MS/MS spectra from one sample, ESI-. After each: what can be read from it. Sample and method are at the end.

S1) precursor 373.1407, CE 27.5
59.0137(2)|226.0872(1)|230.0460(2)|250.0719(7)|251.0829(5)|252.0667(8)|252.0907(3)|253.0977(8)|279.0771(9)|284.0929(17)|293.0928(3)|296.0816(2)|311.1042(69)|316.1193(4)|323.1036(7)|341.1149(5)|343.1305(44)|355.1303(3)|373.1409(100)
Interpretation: Likely formula C19H22N2O6 ([M-H]-, ion C19H21N2O6-). Confidence 0.96.
Annotated peaks: 373.1409 C19H21N2O6- precursor; 355.1303 C19H19N2O5-; 343.1305 C18H19N2O5-; 341.1149 C18H17N2O5-; 323.1036 C18H15N2O4-; 316.1193 C17H18NO5-; 311.1042 C17H15N2O4-; 293.0928 C17H13N2O3-; 284.0929 C16H14NO4-; 279.0771 C16H11N2O3-; 252.0667 C15H10NO3-; 251.0829 C15H11N2O2-; 250.0719 C12H12NO5-

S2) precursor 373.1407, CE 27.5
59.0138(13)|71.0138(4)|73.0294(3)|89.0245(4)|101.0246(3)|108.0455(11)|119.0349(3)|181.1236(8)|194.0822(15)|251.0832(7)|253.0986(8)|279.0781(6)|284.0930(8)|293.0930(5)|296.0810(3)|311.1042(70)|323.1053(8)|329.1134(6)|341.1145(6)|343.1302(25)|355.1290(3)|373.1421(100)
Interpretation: Likely formula C19H22N2O6 ([M-H]-, ion C19H21N2O6-). Confidence 0.95.
Annotated peaks: 373.1421 C19H21N2O6- precursor; 343.1302 C18H19N2O5-; 341.1145 C18H17N2O5-; 323.1053 C18H15N2O4-; 311.1042 C17H15N2O4-; 293.0930 C17H13N2O3-; 284.0930 C16H14NO4-; 279.0781 C16H11N2O3-; 253.0986 C15H13N2O2-; 251.0832 C15H11N2O2-; 194.0822 C10H12NO3-; 181.1236 C11H17O2-; 108.0455 C6H6NO-; 101.0246 C4H5O3-; 89.0245 C3H5O3-; 73.0294 C3H5O2-; 71.0138 C3H3O2-; 59.0138 C2H3O2-

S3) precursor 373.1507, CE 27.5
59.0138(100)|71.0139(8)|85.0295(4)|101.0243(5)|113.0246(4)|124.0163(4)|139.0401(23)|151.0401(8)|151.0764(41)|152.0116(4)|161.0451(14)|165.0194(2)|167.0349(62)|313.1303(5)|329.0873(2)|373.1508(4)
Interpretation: Likely formula C17H26O9 ([M-H]-, ion C17H25O9-). Confidence 0.85.
Annotated peaks: 373.1508 C17H25O9- precursor; 313.1303 C15H21O7-; 167.0349 C8H7O4-; 161.0451 C6H9O5-; 151.0764 C9H11O2-; 151.0401 C8H7O3-; 139.0401 C7H7O3-; 101.0243 C4H5O3-; 85.0295 C4H5O2-; 71.0139 C3H3O2-; 59.0138 C2H3O2-

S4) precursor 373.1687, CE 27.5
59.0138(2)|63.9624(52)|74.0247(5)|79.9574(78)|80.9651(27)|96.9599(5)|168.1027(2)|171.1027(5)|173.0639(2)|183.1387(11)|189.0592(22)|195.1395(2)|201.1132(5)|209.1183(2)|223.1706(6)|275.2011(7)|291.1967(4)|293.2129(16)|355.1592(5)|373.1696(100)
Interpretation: Likely formula C18H30O6S ([M-H]-, ion C18H29O6S-). Confidence 0.99.
Annotated peaks: 373.1696 C18H29O6S- precursor; 355.1592 C18H27O5S-; 293.2129 C18H29O3-; 291.1967 C18H27O3-; 275.2011 C18H27O2-; 223.1706 C14H23O2-; 201.1132 C10H17O4-; 189.0592 C8H13O3S-; 183.1387 C11H19O2-; 171.1027 C9H15O3-; 96.9599 HO4S-; 80.9651 HO3S-

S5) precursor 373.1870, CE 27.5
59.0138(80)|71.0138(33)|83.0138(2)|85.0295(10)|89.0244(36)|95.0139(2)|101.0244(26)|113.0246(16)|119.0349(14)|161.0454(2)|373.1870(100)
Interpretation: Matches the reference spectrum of 2-[2-[(Z)-pent-2-enyl]-3-[3,4,5-trihydroxy-6-(hydroxymethyl)oxan-2-yl]oxycyclopentyl]acetic acid. Formula C18H30O8, ion [M-H]-, structure CCC=CCC1C(CC(=O)O)CCC1OC1OC(CO)C(O)C(O)C1O. A positional isomer or stereoisomer could give the same spectrum.
Annotated peaks: 373.1870 C18H29O8- precursor; 119.0349 C4H7O4-; 113.0246 C5H5O3-; 101.0244 C4H5O3-; 95.0139 C5H3O2-; 89.0244 C3H5O3-; 85.0295 C4H5O2-; 83.0138 C4H3O2-; 71.0138 C3H3O2-; 59.0138 C2H3O2-

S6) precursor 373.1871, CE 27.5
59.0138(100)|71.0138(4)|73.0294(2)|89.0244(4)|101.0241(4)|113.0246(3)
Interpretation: Likely formula C18H30O8 ([M-H]-, ion C18H29O8-). Confidence 0.96.
Annotated peaks: 59.0138 C2H3O2-

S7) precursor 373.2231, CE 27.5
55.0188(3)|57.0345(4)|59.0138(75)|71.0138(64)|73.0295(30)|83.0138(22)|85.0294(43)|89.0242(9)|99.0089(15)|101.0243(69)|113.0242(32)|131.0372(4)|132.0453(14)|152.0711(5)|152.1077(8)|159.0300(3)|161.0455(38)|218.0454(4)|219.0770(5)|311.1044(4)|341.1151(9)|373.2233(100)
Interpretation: Likely formula C19H34O7 ([M-H]-, ion C19H33O7-). Likely class: Prenol lipids. Confidence 0.98.
Annotated peaks: 373.2233 C19H33O7- precursor; 161.0455 C6H9O5-; 159.0300 C6H7O5-; 113.0242 C5H5O3-; 101.0243 C4H5O3-; 99.0089 C4H3O3-; 89.0242 C3H5O3-; 85.0294 C4H5O2-; 83.0138 C4H3O2-; 73.0295 C3H5O2-; 71.0138 C3H3O2-; 59.0138 C2H3O2-; 57.0345 C3H5O-; 55.0188 C3H3O-

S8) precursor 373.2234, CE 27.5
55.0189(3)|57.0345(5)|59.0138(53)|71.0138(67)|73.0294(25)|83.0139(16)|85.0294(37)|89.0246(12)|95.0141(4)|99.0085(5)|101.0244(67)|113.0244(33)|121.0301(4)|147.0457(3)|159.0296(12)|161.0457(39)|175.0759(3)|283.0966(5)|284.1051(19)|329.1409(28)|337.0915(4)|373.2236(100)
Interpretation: Likely formula C19H34O7 ([M-H]-, ion C19H33O7-). Likely class: Prenol lipids. Confidence 0.97.
Annotated peaks: 373.2236 C19H33O7- precursor; 175.0759 C11H11O2-; 161.0457 C6H9O5-; 159.0296 C6H7O5-; 147.0457 C9H7O2-; 121.0301 C7H5O2-; 113.0244 C5H5O3-; 101.0244 C4H5O3-; 99.0085 C4H3O3-; 95.0141 C5H3O2-; 89.0246 C3H5O3-; 85.0294 C4H5O2-; 83.0139 C4H3O2-; 73.0294 C3H5O2-; 71.0138 C3H3O2-; 59.0138 C2H3O2-; 57.0345 C3H5O-; 55.0189 C3H3O-

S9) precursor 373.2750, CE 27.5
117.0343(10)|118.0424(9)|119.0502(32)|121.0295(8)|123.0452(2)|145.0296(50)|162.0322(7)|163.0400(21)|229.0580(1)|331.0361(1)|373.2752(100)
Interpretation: Likely formula C24H38O3 ([M-H]-, ion C24H37O3-). Likely class: Cinnamic acids and derivatives. Confidence 1.00.
Ranked candidates for C24H38O3 [M-H]-: CCCCCCCCCCCCCCCOC(=O)C=Cc1ccc(O)cc1 (in silico) 0.17; not listed 0.83
Annotated peaks: 373.2752 C24H37O3- precursor; 163.0400 C9H7O3-; 162.0322 C9H6O3-•; 145.0296 C9H5O2-; 123.0452 C7H7O2-; 121.0295 C7H5O2-; 119.0502 C8H7O-; 118.0424 C8H6O-•; 117.0343 C8H5O-

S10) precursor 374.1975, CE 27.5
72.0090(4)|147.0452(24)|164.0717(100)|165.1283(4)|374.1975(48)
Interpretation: Likely formula C21H29NO5 ([M-H]-, ion C21H28NO5-). Likely class: Carboxylic acids and derivatives. Confidence 0.92.
Ranked candidates for C21H29NO5 [M-H]-: C=C(CCCCCCCC(=O)NC(Cc1ccccc1)C(=O)O)C(=O)OC (in silico) 0.07; CCOc1ccc(CCNC(=O)C2CC(C)=CCC2C(=O)O)cc1OCC 0.03; CC(=O)CCCCC(=O)CCCCC(=O)NC(Cc1ccccc1)C(=O)O (in silico) 0.03; not listed 0.87
Annotated peaks: 374.1975 C21H28NO5- precursor; 165.1283 C11H17O-; 164.0717 C9H10NO2-; 147.0452 C9H7O2-; 72.0090 C2H2NO2-

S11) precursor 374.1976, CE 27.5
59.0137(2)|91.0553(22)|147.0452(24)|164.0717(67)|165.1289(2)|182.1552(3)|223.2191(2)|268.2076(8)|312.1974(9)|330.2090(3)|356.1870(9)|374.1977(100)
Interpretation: Likely formula C21H29NO5 ([M-H]-, ion C21H28NO5-). Likely class: Carboxylic acids and derivatives. Confidence 0.99.
Annotated peaks: 374.1977 C21H28NO5- precursor; 356.1870 C21H26NO4-; 330.2090 C20H28NO3-; 312.1974 C20H26NO2-; 268.2076 C19H26N-; 182.1552 C11H20NO-; 164.0717 C9H10NO2-; 147.0452 C9H7O2-; 91.0553 C7H7-

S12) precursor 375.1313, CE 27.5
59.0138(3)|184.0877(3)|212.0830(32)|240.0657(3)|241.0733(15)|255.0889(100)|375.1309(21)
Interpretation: Neutral formula C17H20N4O6 ([M-H]-); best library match Riboflavin, SMILES Cc1cc2nc3c(=O)[nH]c(=O)nc-3n(CC(O)C(O)C(O)CO)c2cc1C.
Annotated peaks: 375.1309 C17H19N4O6- precursor; 255.0889 C13H11N4O2-; 241.0733 C12H9N4O2-; 212.0830 C12H10N3O-; 184.0877 C11H10N3-; 59.0138 C2H3O2-

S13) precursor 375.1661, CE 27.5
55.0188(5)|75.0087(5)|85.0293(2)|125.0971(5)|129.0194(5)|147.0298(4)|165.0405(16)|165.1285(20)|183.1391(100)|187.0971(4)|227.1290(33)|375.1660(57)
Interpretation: Ion formula C17H27O9-; adduct and structure open. Confidence 0.99.
Annotated peaks: 375.1660 C17H27O9- precursor; 227.1290 C12H19O4-; 183.1391 C11H19O2-; 165.1285 C11H17O-; 165.0405 C5H9O6-; 147.0298 C5H7O5-; 129.0194 C5H5O4-; 125.0971 C8H13O-; 75.0087 C2H3O3-; 55.0188 C3H3O-

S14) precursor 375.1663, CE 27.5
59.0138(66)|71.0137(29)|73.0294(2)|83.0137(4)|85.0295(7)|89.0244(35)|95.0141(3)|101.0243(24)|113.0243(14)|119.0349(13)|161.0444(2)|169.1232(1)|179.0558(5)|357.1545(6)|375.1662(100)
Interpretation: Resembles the [M-H]- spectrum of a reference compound (CC1=C(COC2OC(CO)C(O)C(O)C2O)C(C(CO)C(=O)O)CC1, m/z 361.1504); the precursor differs by +CH2. Formula C17H28O9, [M-H]-. Most simply one more CH2 (methylated form or homolog), position undetermined.
Annotated peaks: 375.1662 C17H27O9- precursor; 179.0558 C6H11O6-; 119.0349 C4H7O4-; 113.0243 C5H5O3-; 101.0243 C4H5O3-; 95.0141 C5H3O2-; 89.0244 C3H5O3-; 85.0295 C4H5O2-; 83.0137 C4H3O2-; 73.0294 C3H5O2-; 71.0137 C3H3O2-; 59.0138 C2H3O2-

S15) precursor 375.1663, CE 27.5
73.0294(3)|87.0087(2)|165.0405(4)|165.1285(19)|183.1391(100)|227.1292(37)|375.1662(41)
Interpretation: Ion formula C17H27O9-; adduct and structure open. Confidence 0.99.
Annotated peaks: 375.1662 C17H27O9- precursor; 227.1292 C12H19O4-; 183.1391 C11H19O2-; 165.1285 C11H17O-

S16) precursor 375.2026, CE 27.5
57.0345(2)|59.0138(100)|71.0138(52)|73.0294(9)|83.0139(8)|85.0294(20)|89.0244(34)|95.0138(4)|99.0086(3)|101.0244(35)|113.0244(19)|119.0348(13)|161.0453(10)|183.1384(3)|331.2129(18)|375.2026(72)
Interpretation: Ion formula C18H31O8-; adduct and structure open. Confidence 1.00.
Annotated peaks: 375.2026 C18H31O8- precursor; 331.2129 C17H31O6-; 161.0453 C6H9O5-; 119.0348 C4H7O4-; 113.0244 C5H5O3-; 101.0244 C4H5O3-; 89.0244 C3H5O3-; 85.0294 C4H5O2-; 83.0139 C4H3O2-; 73.0294 C3H5O2-; 71.0138 C3H3O2-; 59.0138 C2H3O2-

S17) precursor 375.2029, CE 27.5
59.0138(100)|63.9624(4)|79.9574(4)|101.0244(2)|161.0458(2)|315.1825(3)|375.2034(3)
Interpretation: Ion formula C18H31O8-; adduct and structure open. Confidence 1.00.
Annotated peaks: 375.2034 C18H31O8- precursor; 59.0138 C2H3O2-

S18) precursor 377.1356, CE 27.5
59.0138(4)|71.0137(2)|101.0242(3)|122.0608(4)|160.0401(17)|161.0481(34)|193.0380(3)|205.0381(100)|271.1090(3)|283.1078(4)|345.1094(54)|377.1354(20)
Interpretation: Likely formula C18H22N2O7 ([M-H]-, ion C18H21N2O7-). Confidence 0.75.
Annotated peaks: 377.1354 C18H21N2O7- precursor; 345.1094 C17H17N2O6-; 205.0381 C10H7NO4-•; 161.0481 C9H7NO2-•; 160.0401 C9H6NO2-; 122.0608 C7H8NO-

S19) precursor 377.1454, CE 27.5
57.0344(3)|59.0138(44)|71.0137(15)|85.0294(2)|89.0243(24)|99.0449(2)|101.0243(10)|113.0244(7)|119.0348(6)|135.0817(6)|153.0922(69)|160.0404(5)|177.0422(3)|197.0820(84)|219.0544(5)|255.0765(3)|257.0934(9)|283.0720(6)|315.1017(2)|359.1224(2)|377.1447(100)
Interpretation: Likely formula C16H26O10 ([M-H]-, ion C16H25O10-). Confidence 0.98.
Annotated peaks: 377.1447 C16H25O10- precursor; 197.0820 C10H13O4-; 153.0922 C9H13O2-; 135.0817 C9H11O-; 119.0348 C4H7O4-; 113.0244 C5H5O3-; 101.0243 C4H5O3-; 89.0243 C3H5O3-; 71.0137 C3H3O2-; 59.0138 C2H3O2-

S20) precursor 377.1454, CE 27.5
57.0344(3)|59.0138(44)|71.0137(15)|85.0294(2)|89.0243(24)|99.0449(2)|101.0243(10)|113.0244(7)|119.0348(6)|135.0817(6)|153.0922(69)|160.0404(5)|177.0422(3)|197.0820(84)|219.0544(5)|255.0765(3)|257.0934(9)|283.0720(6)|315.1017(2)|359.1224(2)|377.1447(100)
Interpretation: Likely formula C16H26O10 ([M-H]-, ion C16H25O10-). Confidence 0.98.
Annotated peaks: 377.1447 C16H25O10- precursor; 197.0820 C10H13O4-; 153.0922 C9H13O2-; 135.0817 C9H11O-; 119.0348 C4H7O4-; 113.0244 C5H5O3-; 101.0243 C4H5O3-; 89.0243 C3H5O3-; 71.0137 C3H3O2-; 59.0138 C2H3O2-

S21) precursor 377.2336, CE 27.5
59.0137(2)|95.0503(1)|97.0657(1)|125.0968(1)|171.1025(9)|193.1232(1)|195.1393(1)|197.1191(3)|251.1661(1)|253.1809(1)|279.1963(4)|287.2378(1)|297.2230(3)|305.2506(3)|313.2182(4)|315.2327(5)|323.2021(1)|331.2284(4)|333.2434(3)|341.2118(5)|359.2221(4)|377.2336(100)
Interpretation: Ion formula C22H33O5-; adduct and structure open. Confidence 1.00.
Annotated peaks: 377.2336 C22H33O5- precursor; 359.2221 C22H31O4-; 341.2118 C22H29O3-; 333.2434 C21H33O3-; 331.2284 C21H31O3-; 323.2021 C22H27O2-; 315.2327 C21H31O2-; 313.2182 C21H29O2-; 297.2230 C21H29O-; 287.2378 C20H31O-; 279.1963 C17H27O3-; 253.1809 C15H25O3-; 251.1661 C15H23O3-; 197.1191 C11H17O3-; 195.1393 C12H19O2-; 193.1232 C12H17O2-; 171.1025 C9H15O3-; 125.0968 C8H13O-; 97.0657 C6H9O-; 95.0503 C6H7O-; 59.0137 C2H3O2-

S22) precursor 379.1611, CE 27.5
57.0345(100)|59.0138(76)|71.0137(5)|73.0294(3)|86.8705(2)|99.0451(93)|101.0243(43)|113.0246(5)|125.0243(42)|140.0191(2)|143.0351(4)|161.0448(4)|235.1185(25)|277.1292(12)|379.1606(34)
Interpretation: Ion formula C16H27O10-; adduct and structure open. Likely class: Saccharolipids. Confidence 1.00.
Annotated peaks: 379.1606 C16H27O10- precursor; 277.1292 C12H21O7-; 235.1185 C10H19O6-; 125.0243 C6H5O3-; 113.0246 C5H5O3-; 101.0243 C4H5O3-; 99.0451 C5H7O2-; 71.0137 C3H3O2-; 59.0138 C2H3O2-; 57.0345 C3H5O-

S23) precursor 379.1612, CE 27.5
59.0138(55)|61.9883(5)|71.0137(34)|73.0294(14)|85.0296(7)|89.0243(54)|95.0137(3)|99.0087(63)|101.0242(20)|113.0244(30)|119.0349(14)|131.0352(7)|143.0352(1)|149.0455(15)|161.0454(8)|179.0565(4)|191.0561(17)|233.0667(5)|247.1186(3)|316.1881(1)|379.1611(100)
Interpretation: Ion formula C16H27O10-; adduct and structure open. Likely class: Fatty Acyls. Confidence 1.00.
Annotated peaks: 379.1611 C16H27O10- precursor; 247.1186 C11H19O6-; 233.0667 C9H13O7-; 191.0561 C7H11O6-; 179.0565 C6H11O6-; 161.0454 C6H9O5-; 149.0455 C5H9O5-; 131.0352 C5H7O4-; 119.0349 C4H7O4-; 113.0244 C5H5O3-; 101.0242 C4H5O3-; 99.0087 C4H3O3-; 95.0137 C5H3O2-; 89.0243 C3H5O3-; 85.0296 C4H5O2-; 73.0294 C3H5O2-; 71.0137 C3H3O2-; 59.0138 C2H3O2-

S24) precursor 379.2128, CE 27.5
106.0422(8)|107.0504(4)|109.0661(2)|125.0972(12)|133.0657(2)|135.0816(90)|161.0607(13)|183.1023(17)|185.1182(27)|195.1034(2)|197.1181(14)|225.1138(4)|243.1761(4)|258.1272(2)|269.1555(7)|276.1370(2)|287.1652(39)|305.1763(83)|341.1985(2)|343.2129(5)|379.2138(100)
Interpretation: Ion formula C21H31O6-; adduct and structure open. Confidence 0.95.
Annotated peaks: 379.2138 C21H31O6- precursor; 305.1763 C18H25O4-; 287.1652 C18H23O3-; 269.1555 C18H21O2-; 243.1761 C17H23O-; 225.1138 C12H17O4-; 197.1181 C11H17O3-; 185.1182 C10H17O3-; 183.1023 C10H15O3-; 161.0607 C10H9O2-; 135.0816 C9H11O-; 125.0972 C8H13O-; 107.0504 C7H7O-

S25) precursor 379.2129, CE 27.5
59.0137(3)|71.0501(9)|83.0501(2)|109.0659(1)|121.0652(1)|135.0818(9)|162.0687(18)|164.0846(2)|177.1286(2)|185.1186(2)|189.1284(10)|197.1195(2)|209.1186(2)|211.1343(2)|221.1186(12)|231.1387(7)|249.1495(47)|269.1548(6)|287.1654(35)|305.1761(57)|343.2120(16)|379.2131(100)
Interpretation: Ion formula probably C21H31O6-. Confidence 0.86.
Annotated peaks: 379.2131 C21H31O6- precursor; 305.1761 C18H25O4-; 287.1654 C18H23O3-; 269.1548 C18H21O2-; 249.1495 C15H21O3-; 231.1387 C15H19O2-; 221.1186 C13H17O3-; 189.1284 C13H17O-; 162.0687 C10H10O2-•; 135.0818 C9H11O-; 71.0501 C4H7O-; 59.0137 C2H3O2-

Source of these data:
Study organism: Astragalus membranaceus
Acquired on: Q Exactive
Study: Reference metabolome of Astragalus membranaceus, several tissues, redundant spectra removed
